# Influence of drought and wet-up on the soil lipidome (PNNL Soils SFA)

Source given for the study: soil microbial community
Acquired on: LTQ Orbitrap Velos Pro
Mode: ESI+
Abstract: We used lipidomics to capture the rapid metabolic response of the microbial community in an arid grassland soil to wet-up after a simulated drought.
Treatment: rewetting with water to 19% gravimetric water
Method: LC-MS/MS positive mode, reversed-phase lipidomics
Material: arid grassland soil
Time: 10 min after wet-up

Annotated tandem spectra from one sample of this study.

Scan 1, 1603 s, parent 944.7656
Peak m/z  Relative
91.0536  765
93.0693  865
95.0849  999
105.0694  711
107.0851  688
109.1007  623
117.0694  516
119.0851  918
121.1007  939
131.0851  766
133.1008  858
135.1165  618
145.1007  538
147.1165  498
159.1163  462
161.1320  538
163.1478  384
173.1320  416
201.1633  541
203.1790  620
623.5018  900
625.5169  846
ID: triacylglycerol; TG 58:10; C61H98O6; [M+NH4]+.
Annotated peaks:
  m/z 91.0536 C7H7+
  m/z 93.0693 C7H9+
  m/z 95.0849 C7H11+
  m/z 105.0694 C8H9+
  m/z 107.0851 C8H11+
  m/z 109.1007 C8H13+
  m/z 117.0694 C9H9+
  m/z 119.0851 C9H11+
  m/z 121.1007 C9H13+
  m/z 131.0851 C10H11+
  m/z 133.1008 C10H13+
  m/z 135.1165 C10H15+
  m/z 145.1007 C11H13+
  m/z 147.1165 C11H15+
  m/z 159.1163 C12H15+
  m/z 161.1320 C12H17+
  m/z 163.1478 C12H19+
  m/z 173.1320 C13H17+
  m/z 201.1633 C15H21+
  m/z 203.1790 C15H23+
  m/z 623.5018 C41H67O4+
  m/z 625.5169 C41H69O4+

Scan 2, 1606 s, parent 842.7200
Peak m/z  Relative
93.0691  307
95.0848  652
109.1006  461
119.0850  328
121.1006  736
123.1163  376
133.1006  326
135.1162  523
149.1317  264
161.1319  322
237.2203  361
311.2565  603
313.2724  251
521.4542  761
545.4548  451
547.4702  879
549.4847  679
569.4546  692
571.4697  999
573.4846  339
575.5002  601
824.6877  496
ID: Level 3: TG 50:5 | C53H92O6 | [M+NH4]+.
Annotated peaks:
  m/z 93.0691 C7H9+
  m/z 95.0848 C7H11+
  m/z 109.1006 C8H13+
  m/z 119.0850 C9H11+
  m/z 121.1006 C9H13+
  m/z 123.1163 C9H15+
  m/z 133.1006 C10H13+
  m/z 135.1162 C10H15+
  m/z 149.1317 C11H17+
  m/z 161.1319 C12H17+
  m/z 237.2203 C16H29O+
  m/z 311.2565 C19H35O3+
  m/z 313.2724 C19H37O3+
  m/z 521.4542 C33H61O4+
  m/z 545.4548 C35H61O4+
  m/z 547.4702 C35H63O4+
  m/z 549.4847 C35H65O4+
  m/z 569.4546 C37H61O4+
  m/z 571.4697 C37H63O4+
  m/z 573.4846 C37H65O4+
  m/z 575.5002 C37H67O4+
  m/z 824.6877 C53H92O6+•

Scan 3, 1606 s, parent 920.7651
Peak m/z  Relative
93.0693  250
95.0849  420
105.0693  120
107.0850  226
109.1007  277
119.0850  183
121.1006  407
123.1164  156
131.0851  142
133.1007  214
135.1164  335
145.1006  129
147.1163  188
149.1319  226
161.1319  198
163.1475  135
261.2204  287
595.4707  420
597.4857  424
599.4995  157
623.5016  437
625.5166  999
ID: triacylglycerol; TG 56:8; C59H98O6; [M+NH4]+.
Annotated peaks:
  m/z 93.0693 C7H9+
  m/z 95.0849 C7H11+
  m/z 105.0693 C8H9+
  m/z 107.0850 C8H11+
  m/z 109.1007 C8H13+
  m/z 119.0850 C9H11+
  m/z 121.1006 C9H13+
  m/z 123.1164 C9H15+
  m/z 131.0851 C10H11+
  m/z 133.1007 C10H13+
  m/z 135.1164 C10H15+
  m/z 145.1006 C11H13+
  m/z 147.1163 C11H15+
  m/z 149.1319 C11H17+
  m/z 161.1319 C12H17+
  m/z 163.1475 C12H19+
  m/z 261.2204 C18H29O+
  m/z 595.4707 C39H63O4+
  m/z 597.4857 C39H65O4+
  m/z 599.4995 C39H67O4+
  m/z 623.5016 C41H67O4+
  m/z 625.5166 C41H69O4+

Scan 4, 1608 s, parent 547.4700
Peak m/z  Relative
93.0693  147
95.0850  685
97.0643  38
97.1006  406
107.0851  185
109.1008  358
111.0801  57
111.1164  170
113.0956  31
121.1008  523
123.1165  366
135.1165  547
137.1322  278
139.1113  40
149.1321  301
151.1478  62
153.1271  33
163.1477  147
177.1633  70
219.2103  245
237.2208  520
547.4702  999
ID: Composition C35H63O4+; not identified further. Class: Glycerolipids. Confidence 0.97.
Annotated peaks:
  m/z 93.0693 C7H9+
  m/z 95.0850 C7H11+
  m/z 97.0643 C6H9O+
  m/z 97.1006 C7H13+
  m/z 107.0851 C8H11+
  m/z 109.1008 C8H13+
  m/z 111.0801 C7H11O+
  m/z 111.1164 C8H15+
  m/z 113.0956 C7H13O+
  m/z 121.1008 C9H13+
  m/z 123.1165 C9H15+
  m/z 135.1165 C10H15+
  m/z 137.1322 C10H17+
  m/z 139.1113 C9H15O+
  m/z 149.1321 C11H17+
  m/z 151.1478 C11H19+
  m/z 153.1271 C10H17O+
  m/z 163.1477 C12H19+
  m/z 177.1633 C13H21+
  m/z 219.2103 C16H27+
  m/z 237.2208 C16H29O+
  m/z 547.4702 precursor

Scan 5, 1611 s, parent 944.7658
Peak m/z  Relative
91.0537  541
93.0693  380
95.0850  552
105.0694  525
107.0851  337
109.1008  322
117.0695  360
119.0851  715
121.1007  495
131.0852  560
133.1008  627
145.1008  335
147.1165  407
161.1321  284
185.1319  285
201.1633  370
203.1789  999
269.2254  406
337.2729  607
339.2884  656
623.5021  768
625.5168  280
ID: triacylglycerol; TG 58:10; C61H98O6; [M+NH4]+.
Annotated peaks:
  m/z 91.0537 C7H7+
  m/z 93.0693 C7H9+
  m/z 95.0850 C7H11+
  m/z 105.0694 C8H9+
  m/z 107.0851 C8H11+
  m/z 109.1008 C8H13+
  m/z 117.0695 C9H9+
  m/z 119.0851 C9H11+
  m/z 121.1007 C9H13+
  m/z 131.0852 C10H11+
  m/z 133.1008 C10H13+
  m/z 145.1008 C11H13+
  m/z 147.1165 C11H15+
  m/z 161.1321 C12H17+
  m/z 185.1319 C14H17+
  m/z 201.1633 C15H21+
  m/z 203.1789 C15H23+
  m/z 269.2254 C20H29+
  m/z 337.2729 C21H37O3+
  m/z 339.2884 C21H39O3+
  m/z 623.5021 C41H67O4+
  m/z 625.5168 C41H69O4+

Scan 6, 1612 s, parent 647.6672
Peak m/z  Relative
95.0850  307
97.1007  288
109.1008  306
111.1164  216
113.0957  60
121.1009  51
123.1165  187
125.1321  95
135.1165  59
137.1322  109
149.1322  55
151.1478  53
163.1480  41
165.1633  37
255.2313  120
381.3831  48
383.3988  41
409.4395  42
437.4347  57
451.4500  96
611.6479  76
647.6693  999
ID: Composition C44H87O2+; not identified further. Confidence 0.92.
Annotated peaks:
  m/z 95.0850 C7H11+
  m/z 97.1007 C7H13+
  m/z 109.1008 C8H13+
  m/z 111.1164 C8H15+
  m/z 113.0957 C7H13O+
  m/z 121.1009 C9H13+
  m/z 123.1165 C9H15+
  m/z 125.1321 C9H17+
  m/z 135.1165 C10H15+
  m/z 137.1322 C10H17+
  m/z 149.1322 C11H17+
  m/z 151.1478 C11H19+
  m/z 163.1480 C12H19+
  m/z 165.1633 C12H21+
  m/z 255.2313 C16H31O2+
  m/z 409.4395 C28H57O+
  m/z 437.4347 C29H57O2+
  m/z 451.4500 C30H59O2+
  m/z 611.6479 C44H83+ (loss of 2 H2O)
  m/z 647.6693 precursor

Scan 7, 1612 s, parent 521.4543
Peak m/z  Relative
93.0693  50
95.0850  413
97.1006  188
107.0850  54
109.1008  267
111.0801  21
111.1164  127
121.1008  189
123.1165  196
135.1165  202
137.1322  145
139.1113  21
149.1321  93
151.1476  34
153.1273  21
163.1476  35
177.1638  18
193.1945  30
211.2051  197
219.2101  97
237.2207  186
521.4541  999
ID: Composition C33H61O4+; not identified further. Class: Glycerolipids. Confidence 1.00.
Annotated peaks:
  m/z 93.0693 C7H9+
  m/z 95.0850 C7H11+
  m/z 97.1006 C7H13+
  m/z 107.0850 C8H11+
  m/z 109.1008 C8H13+
  m/z 111.0801 C7H11O+
  m/z 111.1164 C8H15+
  m/z 121.1008 C9H13+
  m/z 123.1165 C9H15+
  m/z 135.1165 C10H15+
  m/z 137.1322 C10H17+
  m/z 139.1113 C9H15O+
  m/z 149.1321 C11H17+
  m/z 151.1476 C11H19+
  m/z 153.1273 C10H17O+
  m/z 163.1476 C12H19+
  m/z 177.1638 C13H21+
  m/z 193.1945 C14H25+
  m/z 211.2051 C14H27O+
  m/z 219.2101 C16H27+
  m/z 237.2207 C16H29O+
  m/z 521.4541 precursor

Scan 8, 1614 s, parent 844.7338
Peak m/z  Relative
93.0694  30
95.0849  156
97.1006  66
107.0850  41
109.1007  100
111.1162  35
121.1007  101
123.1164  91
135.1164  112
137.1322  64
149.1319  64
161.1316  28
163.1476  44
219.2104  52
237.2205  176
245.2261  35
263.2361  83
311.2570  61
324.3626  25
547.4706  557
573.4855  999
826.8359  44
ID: triacylglycerol; TG 50:4; C53H94O6; [M+NH4]+.
Annotated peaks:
  m/z 95.0849 C7H11+
  m/z 97.1006 C7H13+
  m/z 107.0850 C8H11+
  m/z 109.1007 C8H13+
  m/z 121.1007 C9H13+
  m/z 123.1164 C9H15+
  m/z 135.1164 C10H15+
  m/z 137.1322 C10H17+
  m/z 149.1319 C11H17+
  m/z 163.1476 C12H19+
  m/z 219.2104 C16H27+
  m/z 237.2205 C16H29O+
  m/z 263.2361 C18H31O+
  m/z 311.2570 C19H35O3+
  m/z 547.4706 C35H63O4+
  m/z 573.4855 C37H65O4+

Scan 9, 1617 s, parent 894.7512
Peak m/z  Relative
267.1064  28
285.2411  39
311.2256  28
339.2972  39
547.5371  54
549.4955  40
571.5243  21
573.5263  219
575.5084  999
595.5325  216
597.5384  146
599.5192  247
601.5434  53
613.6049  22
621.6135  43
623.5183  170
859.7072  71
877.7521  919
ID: Composition C57H100NO6+; not identified further. Class: Glycerolipids. Confidence 0.93.
Annotated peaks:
  m/z 573.5263 C41H67N+•
  m/z 595.5325 C40H69NO2+•
  m/z 621.6135 C41H81O3+
  m/z 877.7521 C57H99NO5+•

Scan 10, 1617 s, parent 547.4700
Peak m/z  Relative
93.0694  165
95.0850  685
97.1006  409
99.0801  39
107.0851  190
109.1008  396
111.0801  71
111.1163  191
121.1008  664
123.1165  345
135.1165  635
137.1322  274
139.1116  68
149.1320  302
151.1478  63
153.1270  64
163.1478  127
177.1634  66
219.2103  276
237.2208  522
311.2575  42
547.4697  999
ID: Composition C35H63O4+; not identified further. Class: Glycerolipids. Confidence 0.97.
Annotated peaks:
  m/z 93.0694 C7H9+
  m/z 95.0850 C7H11+
  m/z 97.1006 C7H13+
  m/z 99.0801 C6H11O+
  m/z 107.0851 C8H11+
  m/z 109.1008 C8H13+
  m/z 111.0801 C7H11O+
  m/z 111.1163 C8H15+
  m/z 121.1008 C9H13+
  m/z 123.1165 C9H15+
  m/z 135.1165 C10H15+
  m/z 137.1322 C10H17+
  m/z 139.1116 C9H15O+
  m/z 149.1320 C11H17+
  m/z 151.1478 C11H19+
  m/z 153.1270 C10H17O+
  m/z 163.1478 C12H19+
  m/z 177.1634 C13H21+
  m/z 219.2103 C16H27+
  m/z 237.2208 C16H29O+
  m/z 311.2575 C19H35O3+
  m/z 547.4697 precursor

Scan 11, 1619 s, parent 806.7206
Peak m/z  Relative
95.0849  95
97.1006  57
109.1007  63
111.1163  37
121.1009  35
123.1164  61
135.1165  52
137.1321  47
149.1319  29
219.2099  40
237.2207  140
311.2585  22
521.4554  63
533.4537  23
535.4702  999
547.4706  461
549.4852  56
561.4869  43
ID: Lipid: TG 47:2 (C50H92O6, [M+NH4]+).
Annotated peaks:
  m/z 95.0849 C7H11+
  m/z 97.1006 C7H13+
  m/z 109.1007 C8H13+
  m/z 123.1164 C9H15+
  m/z 135.1165 C10H15+
  m/z 137.1321 C10H17+
  m/z 219.2099 C16H27+
  m/z 237.2207 C16H29O+
  m/z 521.4554 C33H61O4+
  m/z 535.4702 C34H63O4+
  m/z 547.4706 C35H63O4+
  m/z 549.4852 C35H65O4+
  m/z 561.4869 C36H65O4+

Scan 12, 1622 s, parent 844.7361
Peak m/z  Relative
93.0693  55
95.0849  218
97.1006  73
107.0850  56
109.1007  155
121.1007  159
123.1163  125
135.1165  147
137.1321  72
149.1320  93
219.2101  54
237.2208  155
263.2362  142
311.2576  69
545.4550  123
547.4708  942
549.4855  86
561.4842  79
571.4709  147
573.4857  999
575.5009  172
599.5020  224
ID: Level 3: TG 50:4 | C53H94O6 | [M+NH4]+.
Annotated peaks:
  m/z 93.0693 C7H9+
  m/z 95.0849 C7H11+
  m/z 97.1006 C7H13+
  m/z 107.0850 C8H11+
  m/z 109.1007 C8H13+
  m/z 121.1007 C9H13+
  m/z 123.1163 C9H15+
  m/z 135.1165 C10H15+
  m/z 137.1321 C10H17+
  m/z 149.1320 C11H17+
  m/z 219.2101 C16H27+
  m/z 237.2208 C16H29O+
  m/z 263.2362 C18H31O+
  m/z 311.2576 C19H35O3+
  m/z 545.4550 C35H61O4+
  m/z 547.4708 C35H63O4+
  m/z 549.4855 C35H65O4+
  m/z 561.4842 C36H65O4+
  m/z 571.4709 C37H63O4+
  m/z 573.4857 C37H65O4+
  m/z 575.5009 C37H67O4+
  m/z 599.5020 C39H67O4+

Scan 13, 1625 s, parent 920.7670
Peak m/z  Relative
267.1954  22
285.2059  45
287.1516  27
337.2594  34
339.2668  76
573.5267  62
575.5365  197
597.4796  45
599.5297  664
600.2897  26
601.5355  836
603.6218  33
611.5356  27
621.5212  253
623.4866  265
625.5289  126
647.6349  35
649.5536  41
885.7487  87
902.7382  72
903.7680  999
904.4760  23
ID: Composition C59H102NO6+; not identified further. Class: Glycerolipids. Confidence 0.92.
Annotated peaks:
  m/z 285.2059 C16H29O4+
  m/z 339.2668 C24H35O+
  m/z 575.5365 C38H71O3+
  m/z 601.5355 C36H73O6+
  m/z 621.5212 C42H69O3+
  m/z 623.4866 C40H65NO4+•
  m/z 649.5536 C44H73O3+
  m/z 903.7680 C59H101NO5+•

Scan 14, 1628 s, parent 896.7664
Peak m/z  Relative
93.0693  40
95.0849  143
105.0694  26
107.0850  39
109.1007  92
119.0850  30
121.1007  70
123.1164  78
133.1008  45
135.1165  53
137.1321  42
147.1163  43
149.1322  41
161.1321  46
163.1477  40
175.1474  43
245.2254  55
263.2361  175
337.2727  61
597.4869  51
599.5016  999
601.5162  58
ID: [M+NH4]+ of TG 54:6, C57H98O6 (rule-based lipid annotation).
Annotated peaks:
  m/z 95.0849 C7H11+
  m/z 109.1007 C8H13+
  m/z 121.1007 C9H13+
  m/z 123.1164 C9H15+
  m/z 133.1008 C10H13+
  m/z 135.1165 C10H15+
  m/z 137.1321 C10H17+
  m/z 147.1163 C11H15+
  m/z 149.1322 C11H17+
  m/z 161.1321 C12H17+
  m/z 163.1477 C12H19+
  m/z 175.1474 C13H19+
  m/z 245.2254 C18H29+
  m/z 263.2361 C18H31O+
  m/z 337.2727 C21H37O3+
  m/z 597.4869 C39H65O4+
  m/z 599.5016 C39H67O4+
  m/z 601.5162 C39H69O4+

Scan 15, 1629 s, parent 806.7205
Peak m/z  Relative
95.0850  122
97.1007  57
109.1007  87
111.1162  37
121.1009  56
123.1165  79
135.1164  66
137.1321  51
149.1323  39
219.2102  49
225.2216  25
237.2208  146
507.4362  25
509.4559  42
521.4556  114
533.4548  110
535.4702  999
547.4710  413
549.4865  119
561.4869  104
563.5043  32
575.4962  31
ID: triacylglycerol; TG 47:2; C50H92O6; [M+NH4]+.
Annotated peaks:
  m/z 95.0850 C7H11+
  m/z 97.1007 C7H13+
  m/z 109.1007 C8H13+
  m/z 121.1009 C9H13+
  m/z 123.1165 C9H15+
  m/z 135.1164 C10H15+
  m/z 137.1321 C10H17+
  m/z 219.2102 C16H27+
  m/z 237.2208 C16H29O+
  m/z 509.4559 C32H61O4+
  m/z 521.4556 C33H61O4+
  m/z 533.4548 C34H61O4+
  m/z 535.4702 C34H63O4+
  m/z 547.4710 C35H63O4+
  m/z 549.4865 C35H65O4+
  m/z 561.4869 C36H65O4+

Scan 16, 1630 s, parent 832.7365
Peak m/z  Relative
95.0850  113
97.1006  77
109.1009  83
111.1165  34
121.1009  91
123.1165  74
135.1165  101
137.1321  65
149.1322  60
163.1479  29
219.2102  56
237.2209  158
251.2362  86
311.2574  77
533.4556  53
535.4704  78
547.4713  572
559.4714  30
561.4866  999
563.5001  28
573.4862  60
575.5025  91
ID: Level 3: TG 49:3 | C52H94O6 | [M+NH4]+.
Annotated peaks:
  m/z 95.0850 C7H11+
  m/z 97.1006 C7H13+
  m/z 109.1009 C8H13+
  m/z 121.1009 C9H13+
  m/z 123.1165 C9H15+
  m/z 135.1165 C10H15+
  m/z 137.1321 C10H17+
  m/z 149.1322 C11H17+
  m/z 219.2102 C16H27+
  m/z 237.2209 C16H29O+
  m/z 251.2362 C17H31O+
  m/z 311.2574 C19H35O3+
  m/z 533.4556 C34H61O4+
  m/z 535.4704 C34H63O4+
  m/z 547.4713 C35H63O4+
  m/z 561.4866 C36H65O4+
  m/z 573.4862 C37H65O4+
  m/z 575.5025 C37H67O4+

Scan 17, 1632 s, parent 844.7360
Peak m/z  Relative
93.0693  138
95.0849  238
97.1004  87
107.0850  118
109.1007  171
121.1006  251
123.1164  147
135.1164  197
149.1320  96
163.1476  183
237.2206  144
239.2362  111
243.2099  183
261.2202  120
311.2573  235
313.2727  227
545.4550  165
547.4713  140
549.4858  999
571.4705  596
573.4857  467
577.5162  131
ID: Lipid: TG 50:4 (C53H94O6, [M+NH4]+).
Annotated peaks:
  m/z 93.0693 C7H9+
  m/z 95.0849 C7H11+
  m/z 97.1004 C7H13+
  m/z 107.0850 C8H11+
  m/z 109.1007 C8H13+
  m/z 121.1006 C9H13+
  m/z 123.1164 C9H15+
  m/z 135.1164 C10H15+
  m/z 149.1320 C11H17+
  m/z 163.1476 C12H19+
  m/z 237.2206 C16H29O+
  m/z 239.2362 C16H31O+
  m/z 243.2099 C18H27+
  m/z 261.2202 C18H29O+
  m/z 311.2573 C19H35O3+
  m/z 313.2727 C19H37O3+
  m/z 545.4550 C35H61O4+
  m/z 547.4713 C35H63O4+
  m/z 549.4858 C35H65O4+
  m/z 571.4705 C37H63O4+
  m/z 573.4857 C37H65O4+
  m/z 577.5162 C37H69O4+

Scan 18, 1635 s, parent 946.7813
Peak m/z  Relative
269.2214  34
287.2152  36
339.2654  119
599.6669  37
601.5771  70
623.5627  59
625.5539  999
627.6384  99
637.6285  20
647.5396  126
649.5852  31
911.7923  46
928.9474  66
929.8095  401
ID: Tentative composition C61H104NO6+.
Annotated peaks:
  m/z 625.5539 C42H73O3+
  m/z 647.5396 C44H71O3+

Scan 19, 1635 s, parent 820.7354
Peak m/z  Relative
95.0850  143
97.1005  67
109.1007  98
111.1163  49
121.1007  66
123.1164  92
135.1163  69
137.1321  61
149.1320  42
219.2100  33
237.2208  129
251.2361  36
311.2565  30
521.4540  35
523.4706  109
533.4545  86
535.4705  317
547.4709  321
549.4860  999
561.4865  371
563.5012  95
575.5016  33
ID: Level 3: TG 48:2 | C51H94O6 | [M+NH4]+.
Annotated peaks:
  m/z 95.0850 C7H11+
  m/z 97.1005 C7H13+
  m/z 109.1007 C8H13+
  m/z 111.1163 C8H15+
  m/z 121.1007 C9H13+
  m/z 123.1164 C9H15+
  m/z 135.1163 C10H15+
  m/z 137.1321 C10H17+
  m/z 149.1320 C11H17+
  m/z 237.2208 C16H29O+
  m/z 523.4706 C33H63O4+
  m/z 533.4545 C34H61O4+
  m/z 535.4705 C34H63O4+
  m/z 547.4709 C35H63O4+
  m/z 549.4860 C35H65O4+
  m/z 561.4865 C36H65O4+
  m/z 563.5012 C36H67O4+

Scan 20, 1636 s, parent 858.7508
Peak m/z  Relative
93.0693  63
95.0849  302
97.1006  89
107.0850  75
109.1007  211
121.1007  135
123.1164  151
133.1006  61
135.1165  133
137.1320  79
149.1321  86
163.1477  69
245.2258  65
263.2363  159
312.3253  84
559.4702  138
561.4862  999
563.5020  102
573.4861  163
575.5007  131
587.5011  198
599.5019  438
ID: Lipid: TG 51:4 (C54H96O6, [M+NH4]+).
Annotated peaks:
  m/z 93.0693 C7H9+
  m/z 95.0849 C7H11+
  m/z 97.1006 C7H13+
  m/z 107.0850 C8H11+
  m/z 109.1007 C8H13+
  m/z 121.1007 C9H13+
  m/z 123.1164 C9H15+
  m/z 133.1006 C10H13+
  m/z 135.1165 C10H15+
  m/z 137.1320 C10H17+
  m/z 149.1321 C11H17+
  m/z 163.1477 C12H19+
  m/z 245.2258 C18H29+
  m/z 263.2363 C18H31O+
  m/z 312.3253 C20H42NO+
  m/z 559.4702 C36H63O4+
  m/z 561.4862 C36H65O4+
  m/z 563.5020 C36H67O4+
  m/z 573.4861 C37H65O4+
  m/z 575.5007 C37H67O4+
  m/z 587.5011 C38H67O4+
  m/z 599.5019 C39H67O4+
